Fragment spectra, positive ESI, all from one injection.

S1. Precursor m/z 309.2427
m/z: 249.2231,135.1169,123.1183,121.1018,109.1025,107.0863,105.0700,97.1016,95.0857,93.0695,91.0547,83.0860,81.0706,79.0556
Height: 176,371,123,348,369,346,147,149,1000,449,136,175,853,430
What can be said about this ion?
Ion formula C19H33O3+; adduct and structure open. Estimated probability 1.00. Elutes at 4.2 min.
Candidates for C19H34O4 [M+H-H2O]+, with the chance of each: Avocadyne Acetate, C#CCCCCCCCCCCCC(O)CC(O)COC(C)=O: 11% | other: 89%
Peak formulas, by exact mass: 249.2231 C17H29O+ | 135.1169 C10H15+ | 123.1183 C9H15+ | 121.1018 C9H13+ | 109.1025 C8H13+ | 107.0863 C8H11+ | 105.0700 C8H9+ | 97.1016 C7H13+ | 95.0857 C7H11+ | 93.0695 C7H9+ | 91.0547 C7H7+ | 83.0860 C6H11+ | 81.0706 C6H9+

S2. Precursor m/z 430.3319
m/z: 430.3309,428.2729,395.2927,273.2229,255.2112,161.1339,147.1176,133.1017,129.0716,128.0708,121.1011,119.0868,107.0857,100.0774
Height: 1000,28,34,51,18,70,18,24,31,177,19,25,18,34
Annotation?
Ion formula C27H44NO3+; adduct and structure open. Estimated probability 0.99. Elutes at 2.9 min.
Peak formulas, by exact mass: 430.3309 C27H44NO3+ (precursor) | 273.2229 C19H29O+ | 255.2112 C19H27+ | 161.1339 C12H17+ | 147.1176 C11H15+ | 133.1017 C10H13+ | 128.0708 C6H10NO2+ | 121.1011 C9H13+ | 119.0868 C9H11+ | 107.0857 C8H11+

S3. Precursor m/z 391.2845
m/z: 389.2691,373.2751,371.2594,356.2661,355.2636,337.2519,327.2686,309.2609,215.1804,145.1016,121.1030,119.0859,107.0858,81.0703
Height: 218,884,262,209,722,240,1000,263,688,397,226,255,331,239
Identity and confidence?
Ion formula C24H39O4+; adduct and structure open. Class: Steroids and steroid derivatives. Estimated probability 1.00. Elutes at 3.4 min.
Peak formulas, by exact mass: 373.2751 C24H37O3+ | 355.2636 C24H35O2+ | 327.2686 C23H35O+ | 215.1804 C16H23+ | 145.1016 C11H13+ | 119.0859 C9H11+ | 107.0858 C8H11+ | 81.0703 C6H9+

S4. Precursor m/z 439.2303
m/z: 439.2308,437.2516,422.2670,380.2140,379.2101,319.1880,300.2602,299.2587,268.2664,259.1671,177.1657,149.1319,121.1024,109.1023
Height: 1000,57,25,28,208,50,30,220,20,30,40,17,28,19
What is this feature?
Likely formula C21H36O8 ([M+Na]+, ion C21H36NaO8+). Estimated probability 0.98. Elutes at 3.8 min.
Peak formulas, by exact mass: 439.2308 C21H36NaO8+ (precursor) | 379.2101 C19H32NaO6+ | 299.2587 C18H35O3+ | 259.1671 C15H24NaO2+ | 121.1024 C9H13+ | 109.1023 C8H13+

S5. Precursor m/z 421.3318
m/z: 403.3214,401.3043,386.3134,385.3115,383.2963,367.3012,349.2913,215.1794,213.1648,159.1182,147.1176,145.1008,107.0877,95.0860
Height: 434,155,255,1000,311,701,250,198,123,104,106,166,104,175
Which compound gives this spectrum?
Ion formula C26H45O4+; adduct and structure open. Class: Steroids and steroid derivatives. Estimated probability 1.00. Elutes at 3.3 min.
Candidates for C26H44O4 [M+H]+, with the chance of each: Obeticholic acid, CCC1C(O)C2C3CCC(C(C)CCC(=O)O)C3(C)CCC2C2(C)CCC(O)CC12: 17% | other: 83%
Peak formulas, by exact mass: 403.3214 C26H43O3+ | 385.3115 C26H41O2+ | 367.3012 C26H39O+ | 349.2913 C26H37+ | 215.1794 C16H23+ | 213.1648 C16H21+ | 159.1182 C12H15+ | 147.1176 C11H15+ | 95.0860 C7H11+

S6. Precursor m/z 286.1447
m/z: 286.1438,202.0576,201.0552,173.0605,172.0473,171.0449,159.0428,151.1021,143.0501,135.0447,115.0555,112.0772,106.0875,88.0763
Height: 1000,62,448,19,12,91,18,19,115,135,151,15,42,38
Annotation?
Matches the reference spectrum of Piperine. Formula C17H19NO3, ion [M+H]+, structure O=C(C=CC=Cc1ccc2c(c1)OCO2)N1CCCCC1. Class: Alkaloids and derivatives. Elutes at 3.6 min.
Peak formulas, by exact mass: 286.1438 C17H20NO3+ (precursor) | 201.0552 C12H9O3+ (piece *C(=O)C=CC=Cc1ccc2c(c1)OCO2) | 173.0605 C11H9O2+ (piece *C=CC=Cc1ccc2c(c1)OCO2) | 171.0449 C11H7O2+ | 143.0501 C10H7O+ | 135.0447 C8H7O2+ | 115.0555 C9H7+

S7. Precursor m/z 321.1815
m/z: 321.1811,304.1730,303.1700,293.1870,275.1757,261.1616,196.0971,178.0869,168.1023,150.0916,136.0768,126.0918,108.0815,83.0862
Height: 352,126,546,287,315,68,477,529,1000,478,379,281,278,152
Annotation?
Likely formula C17H24N2O4 ([M+H]+, ion C17H25N2O4+). Estimated probability 0.92. Elutes at 2.6 min.
Peak formulas, by exact mass: 321.1811 C17H25N2O4+ (precursor) | 293.1870 C16H25N2O3+ | 275.1757 C16H23N2O2+ | 261.1616 C15H21N2O2+ | 196.0971 C10H14NO3+ | 178.0869 C10H12NO2+ | 168.1023 C9H14NO2+ | 150.0916 C9H12NO+ | 136.0768 C8H10NO+ | 126.0918 C7H12NO+ | 108.0815 C7H10N+ | 83.0862 C6H11+

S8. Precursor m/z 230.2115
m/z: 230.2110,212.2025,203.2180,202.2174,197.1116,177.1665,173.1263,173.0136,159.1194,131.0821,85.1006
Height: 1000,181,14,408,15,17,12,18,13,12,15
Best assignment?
Likely formula C13H27NO2 ([M+H]+, ion C13H28NO2+). Estimated probability 0.97. Elutes at 3.6 min.
Peak formulas, by exact mass: 230.2110 C13H28NO2+ (precursor) | 212.2025 C13H26NO+ | 202.2174 C12H28NO+

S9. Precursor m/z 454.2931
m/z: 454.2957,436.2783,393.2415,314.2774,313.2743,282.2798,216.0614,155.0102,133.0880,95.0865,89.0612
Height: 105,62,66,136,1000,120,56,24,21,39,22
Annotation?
Level 3: LPE 16:0 | C21H44NO7P | [M+H]+. Elutes at 4.2 min.
Peak formulas, by exact mass: 454.2957 C21H45NO7P+ (precursor) | 393.2415 C19H38O6P+ | 313.2743 C19H37O3+ | 282.2798 C18H36NO+

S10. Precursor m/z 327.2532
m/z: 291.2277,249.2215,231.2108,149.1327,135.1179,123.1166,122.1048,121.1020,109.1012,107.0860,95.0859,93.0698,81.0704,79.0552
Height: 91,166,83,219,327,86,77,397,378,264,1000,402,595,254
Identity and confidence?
Likely formula C19H34O4 ([M+H]+, ion C19H35O4+). Class: Fatty Acyls. Estimated probability 0.82. Elutes at 4.2 min.
Candidates for C19H34O4 [M+H]+, with the chance of each: Avocadyne Acetate, C#CCCCCCCCCCCCC(O)CC(O)COC(C)=O: 30% | 1,2-dihydroxyheptadec-16-yn-4-yl acetate, C#CCCCCCCCCCCCC(CC(O)CO)OC(C)=O: 5% | other: 65%
Peak formulas, by exact mass: 249.2215 C17H29O+ | 231.2108 C17H27+ | 149.1327 C11H17+ | 135.1179 C10H15+ | 123.1166 C9H15+ | 121.1020 C9H13+ | 109.1012 C8H13+ | 107.0860 C8H11+ | 95.0859 C7H11+ | 93.0698 C7H9+ | 81.0704 C6H9+ | 79.0552 C6H7+

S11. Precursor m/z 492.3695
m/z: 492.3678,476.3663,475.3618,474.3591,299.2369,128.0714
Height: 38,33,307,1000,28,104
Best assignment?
Likely formula C29H49NO5 ([M+H]+, ion C29H50NO5+). Class: Steroids and steroid derivatives. Estimated probability 0.91. Elutes at 2.8 min.
Peak formulas, by exact mass: 492.3678 C29H50NO5+ (precursor) | 474.3591 C29H48NO4+ | 128.0714 C6H10NO2+

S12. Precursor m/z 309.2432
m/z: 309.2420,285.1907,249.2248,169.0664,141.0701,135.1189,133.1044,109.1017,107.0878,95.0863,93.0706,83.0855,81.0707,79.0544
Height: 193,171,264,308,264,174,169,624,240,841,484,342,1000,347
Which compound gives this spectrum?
Ion formula C19H33O3+; adduct and structure open. Estimated probability 0.93. Elutes at 4.0 min.
Peak formulas, by exact mass: 309.2420 C19H33O3+ (precursor) | 141.0701 C11H9+ | 109.1017 C8H13+ | 95.0863 C7H11+ | 93.0706 C7H9+ | 83.0855 C6H11+ | 81.0707 C6H9+ | 79.0544 C6H7+

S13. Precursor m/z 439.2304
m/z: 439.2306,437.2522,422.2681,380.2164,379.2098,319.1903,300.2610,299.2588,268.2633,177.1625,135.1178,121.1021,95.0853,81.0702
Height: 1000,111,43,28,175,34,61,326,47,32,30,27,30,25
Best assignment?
Likely formula C21H36O8 ([M+Na]+, ion C21H36NaO8+). Estimated probability 0.97. Elutes at 3.8 min.
Peak formulas, by exact mass: 439.2306 C21H36NaO8+ (precursor) | 379.2098 C19H32NaO6+ | 319.1903 C17H28NaO4+ | 299.2588 C18H35O3+ | 135.1178 C10H15+ | 121.1021 C9H13+ | 95.0853 C7H11+ | 81.0702 C6H9+

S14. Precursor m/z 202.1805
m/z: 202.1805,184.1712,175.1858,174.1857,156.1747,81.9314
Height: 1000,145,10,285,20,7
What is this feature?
Likely formula C11H23NO2 ([M+H]+, ion C11H24NO2+). Estimated probability 0.97. Elutes at 3.0 min.
Candidates for C11H23NO2 [M+H]+, with the chance of each: CCCCCCCCN(C=O)CCO (in silico): 18% | other: 82%
Peak formulas, by exact mass: 202.1805 C11H24NO2+ (precursor) | 184.1712 C11H22NO+ | 174.1857 C10H24NO+ | 156.1747 C10H22N+

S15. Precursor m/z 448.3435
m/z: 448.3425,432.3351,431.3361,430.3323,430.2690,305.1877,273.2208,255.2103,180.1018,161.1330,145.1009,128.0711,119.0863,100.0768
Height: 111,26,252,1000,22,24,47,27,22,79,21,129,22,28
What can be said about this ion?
Ion formula C27H46NO4+; adduct and structure open. Class: Steroids and steroid derivatives. Estimated probability 1.00. Elutes at 2.8 min.
Peak formulas, by exact mass: 448.3425 C27H46NO4+ (precursor) | 430.3323 C27H44NO3+ | 161.1330 C12H17+ | 128.0711 C6H10NO2+

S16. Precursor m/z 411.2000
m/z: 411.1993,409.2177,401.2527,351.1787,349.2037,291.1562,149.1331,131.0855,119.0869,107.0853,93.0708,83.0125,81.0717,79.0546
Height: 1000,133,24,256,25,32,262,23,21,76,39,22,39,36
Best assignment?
Likely formula C19H32O8 ([M+Na]+, ion C19H32NaO8+). Class: Carboxylic acids and derivatives. Estimated probability 0.94. Elutes at 3.4 min.
Peak formulas, by exact mass: 411.1993 C19H32NaO8+ (precursor) | 351.1787 C17H28NaO6+ | 149.1331 C11H17+ | 131.0855 C10H11+ | 119.0869 C9H11+ | 107.0853 C8H11+ | 93.0708 C7H9+ | 83.0125 C4H3O2+ | 79.0546 C6H7+

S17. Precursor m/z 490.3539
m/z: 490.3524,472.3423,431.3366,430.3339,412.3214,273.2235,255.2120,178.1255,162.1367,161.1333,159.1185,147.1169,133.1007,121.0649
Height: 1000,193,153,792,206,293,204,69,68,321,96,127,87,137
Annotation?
Likely formula C29H47NO5 ([M+H]+, ion C29H48NO5+). Class: Steroids and steroid derivatives. Estimated probability 0.91. Elutes at 3.1 min.
Candidates for C29H47NO5 [M+H]+, with the chance of each: CC(=O)OC1CC(CO)CNC12OC1CC3C4CCC5CC(O)CCC5(C)C4CCC3(C)C1C2C (in silico): 15% | CC(=O)OC1CCC2(C)C(CCC3C2CCC2(C)C3CC3OC4(NCC(CO)CC4O)C(C)C32)C1 (in silico): 3% | other: 82%
Peak formulas, by exact mass: 490.3524 C29H48NO5+ (precursor) | 430.3339 C27H44NO3+ | 255.2120 C19H27+ | 161.1333 C12H17+ | 159.1185 C12H15+ | 147.1169 C11H15+ | 121.0649 C8H9O+

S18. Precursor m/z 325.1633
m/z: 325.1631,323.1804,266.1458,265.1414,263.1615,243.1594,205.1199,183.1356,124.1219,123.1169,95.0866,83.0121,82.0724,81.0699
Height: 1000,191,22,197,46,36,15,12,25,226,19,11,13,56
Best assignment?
Likely formula C15H26O6 ([M+Na]+, ion C15H26NaO6+). Estimated probability 0.97. Elutes at 3.3 min.
Candidates for C15H26O6 [M+Na]+, with the chance of each: 2,2-bis(acetyloxymethyl)heptyl acetate, CCCCCC(COC(C)=O)(COC(C)=O)COC(C)=O: 8% | (3,6-diacetyloxy-2,4-dimethylheptyl) acetate, CC(=O)OCC(C)C(OC(C)=O)C(C)CC(C)OC(C)=O: 8% | other: 84%
Peak formulas, by exact mass: 325.1631 C15H26NaO6+ (precursor) | 265.1414 C13H22NaO4+ | 243.1594 C13H23O4+ | 205.1199 C11H18NaO2+ | 183.1356 C9H20NaO2+ | 123.1169 C9H15+ | 95.0866 C7H11+ | 81.0699 C6H9+

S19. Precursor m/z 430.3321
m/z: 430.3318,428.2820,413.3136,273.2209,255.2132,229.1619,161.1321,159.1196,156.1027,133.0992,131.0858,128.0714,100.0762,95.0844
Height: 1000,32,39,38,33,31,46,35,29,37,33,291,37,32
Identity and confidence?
Ion formula C27H44NO3+; adduct and structure open. Estimated probability 0.99. Elutes at 2.9 min.
Peak formulas, by exact mass: 430.3318 C27H44NO3+ (precursor) | 156.1027 C8H14NO2+ | 131.0858 C10H11+ | 128.0714 C6H10NO2+ | 100.0762 C5H10NO+

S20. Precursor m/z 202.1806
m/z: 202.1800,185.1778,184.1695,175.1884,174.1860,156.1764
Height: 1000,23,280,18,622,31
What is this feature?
Likely formula C11H23NO2 ([M+H]+, ion C11H24NO2+). Estimated probability 0.97. Elutes at 3.1 min.
Candidates for C11H23NO2 [M+H]+, with the chance of each: CCCCCCCCN(C=O)CCO (in silico): 18% | other: 82%
Peak formulas, by exact mass: 202.1800 C11H24NO2+ (precursor) | 184.1695 C11H22NO+ | 174.1860 C10H24NO+

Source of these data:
Sample origin: Homo sapiens
Acquired on: maXis
Study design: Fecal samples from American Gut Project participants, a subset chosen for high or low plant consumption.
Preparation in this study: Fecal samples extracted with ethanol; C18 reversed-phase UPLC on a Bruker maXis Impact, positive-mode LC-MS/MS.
Method: C18 RP-UPLC, Bruker maXis Impact, positive mode
Extract: ethanol
Material: feces
Study: AGP high/low plant consumption subset
